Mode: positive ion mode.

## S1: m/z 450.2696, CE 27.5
81.0705=34 C6H9+
85.0291=25 C4H5O2+
93.0705=23 C7H9+
95.0860=26 C7H11+
105.0703=27 C8H9+
107.0859=23 C8H11+
119.0860=28 C9H11+
121.0287=100 C7H5O2+
121.1015=23 C9H13+
122.0319=47
126.0105=35
133.1010=24 C10H13+
135.1168=26 C10H15+
151.0389=23 C8H7O3+
157.1014=35 C12H13+
159.1166=42 C12H15+
191.1427=25 C13H19O+
217.1584=72 C15H21O+
223.0385=46
226.0374=42
235.1692=97 C15H23O2+
288.0496=23
Interpretation: Likely formula C21H36O9 ([M+NH4]+, ion C21H40NO9+).

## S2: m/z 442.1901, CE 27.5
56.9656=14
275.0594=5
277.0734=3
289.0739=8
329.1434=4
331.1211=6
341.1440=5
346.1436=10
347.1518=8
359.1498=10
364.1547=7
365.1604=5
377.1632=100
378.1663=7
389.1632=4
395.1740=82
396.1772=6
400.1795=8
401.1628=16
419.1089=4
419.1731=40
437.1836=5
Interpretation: Not annotated.

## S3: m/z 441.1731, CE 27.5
163.0392=4 C9H7O3+
164.0428=3
193.1199=4 C10H18NaO2+
243.0477=12 C8H12NaO7+
245.0624=5
287.0371=100 C9H12NaO9+
289.0527=48 C9H14NaO9+
397.1830=10 C18H30NaO8+ loss of CO2
441.1729=91 C19H30NaO10+ (precursor)
Interpretation: Likely formula C19H30O10 ([M+Na]+, ion C19H30NaO10+).

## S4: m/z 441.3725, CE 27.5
67.0550=37 C5H7+
69.0706=43 C5H9+
79.0548=25 C6H7+
81.0704=98 C6H9+
91.0547=23 C7H7+
93.0704=52 C7H9+
95.0859=85 C7H11+
105.0702=49 C8H9+
107.0858=54 C8H11+
109.1014=62 C8H13+
119.0857=50 C9H11+
121.1014=45 C9H13+
123.1169=34 C9H15+
133.1011=36 C10H13+
135.1168=35 C10H15+
145.1010=27 C11H13+
147.1167=45 C11H15+
149.1324=22 C11H17+
159.1169=30 C12H15+
161.1323=27 C12H17+
173.1323=23 C13H17+
441.3723=100 C30H49O2+ (precursor)
Interpretation: Likely formula C30H48O2 ([M+H]+, ion C30H49O2+). Class: Prenol lipids.
Candidates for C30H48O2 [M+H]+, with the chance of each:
0.08 allobetulone, CC1(C)CCC23CCC4(C)C(CCC5C6(C)CCC(=O)C(C)(C)C6CCC54C)C2C1OC3
0.06 Canophyllal, CC1C(=O)CCC2C1(C)CCC1C2(C)CCC2(C)C3CC(C)(C)CCC3(C=O)CCC12C
0.86 none of these

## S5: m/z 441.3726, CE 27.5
67.0550=41 C5H7+
69.0706=42 C5H9+
79.0549=24 C6H7+
81.0706=100 C6H9+
93.0704=53 C7H9+
95.0860=91 C7H11+
105.0702=53 C8H9+
107.0859=60 C8H11+
109.1015=64 C8H13+
119.0857=54 C9H11+
121.1015=52 C9H13+
123.1168=26 C9H15+
133.1014=38 C10H13+
135.1170=36 C10H15+
145.1011=23 C11H13+
147.1166=27 C11H15+
149.1326=24 C11H17+
159.1167=31 C12H15+
161.1327=22 C12H17+
187.1484=21 C14H19+
203.1797=26 C15H23+
441.3729=82 C30H49O2+ (precursor)
Interpretation: Ion formula C30H49O2+; adduct and structure open.
Candidates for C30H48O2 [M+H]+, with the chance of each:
0.08 allobetulone, CC1(C)CCC23CCC4(C)C(CCC5C6(C)CCC(=O)C(C)(C)C6CCC54C)C2C1OC3
0.04 Betulinaldehyde, C=C(C)C1CCC2(C=O)CCC3(C)C(CCC4C5(C)CCC(O)C(C)(C)C5CCC43C)C12
0.04 CC1(C)CCC23CCC4(C)C(CCC5C6(C)C(=O)CCC(C)(C)C6CCC54C)C2C1OC3
0.03 C=C(C=O)C1CCC2(C)CCC3(C)C(CCC4C5(C)CCC(O)C(C)(C)C5CCC43C)C12
0.81 none of these

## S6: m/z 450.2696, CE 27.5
69.0342=43 C4H5O+
81.0341=52 C5H5O+
81.0704=43 C6H9+
85.0289=52 C4H5O2+
93.0704=42 C7H9+
95.0860=32 C7H11+
97.0288=28 C5H5O2+
105.0701=38 C8H9+
107.0861=40 C8H11+
109.0287=67 C6H5O2+
119.0856=35 C9H11+
121.0285=41 C7H5O2+
127.0388=48 C6H7O3+
133.1011=23 C10H13+
135.1167=28 C10H15+
151.0390=31 C8H7O3+
157.1011=35 C12H13+
159.1172=45 C12H15+
187.0600=23 C8H11O5+
191.1426=27 C13H19O+
217.1588=69 C15H21O+
235.1693=100 C15H23O2+
Interpretation: Likely formula C21H36O9 ([M+NH4]+, ion C21H40NO9+).

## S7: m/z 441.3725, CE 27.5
67.0550=33 C5H7+
69.0706=36 C5H9+
79.0548=25 C6H7+
81.0705=100 C6H9+
93.0704=48 C7H9+
95.0860=88 C7H11+
105.0702=43 C8H9+
107.0859=67 C8H11+
109.1014=72 C8H13+
119.0856=49 C9H11+
121.1013=48 C9H13+
123.1169=35 C9H15+
133.1013=38 C10H13+
135.1168=43 C10H15+
145.1012=22 C11H13+
147.1167=47 C11H15+
149.1325=36 C11H17+
159.1169=31 C12H15+
161.1324=34 C12H17+
175.1481=22 C13H19+
203.1793=30 C15H23+
441.3723=99 C30H49O2+ (precursor)
Interpretation: Ion formula C30H49O2+; adduct and structure open. Class: Prenol lipids.

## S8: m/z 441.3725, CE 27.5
55.0551=20 C4H7+
67.0550=43 C5H7+
69.0706=40 C5H9+
79.0548=28 C6H7+
81.0705=100 C6H9+
91.0547=27 C7H7+
93.0704=60 C7H9+
95.0860=86 C7H11+
105.0702=53 C8H9+
107.0858=69 C8H11+
109.1015=76 C8H13+
119.0857=49 C9H11+
121.1014=49 C9H13+
123.1170=30 C9H15+
133.1013=37 C10H13+
135.1168=44 C10H15+
145.1013=28 C11H13+
147.1168=36 C11H15+
149.1324=23 C11H17+
159.1166=27 C12H15+
161.1325=21 C12H17+
441.3720=62 C30H49O2+ (precursor)
Interpretation: Ion formula C30H49O2+; adduct and structure open.
Candidates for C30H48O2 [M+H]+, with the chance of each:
0.08 allobetulone, CC1(C)CCC23CCC4(C)C(CCC5C6(C)CCC(=O)C(C)(C)C6CCC54C)C2C1OC3
0.04 Betulinaldehyde, C=C(C)C1CCC2(C=O)CCC3(C)C(CCC4C5(C)CCC(O)C(C)(C)C5CCC43C)C12
0.04 CC1(C)CCC23CCC4(C)C(CCC5C6(C)C(=O)CCC(C)(C)C6CCC54C)C2C1OC3
0.03 C=C(C=O)C1CCC2(C)CCC3(C)C(CCC4C5(C)CCC(O)C(C)(C)C5CCC43C)C12
0.81 none of these
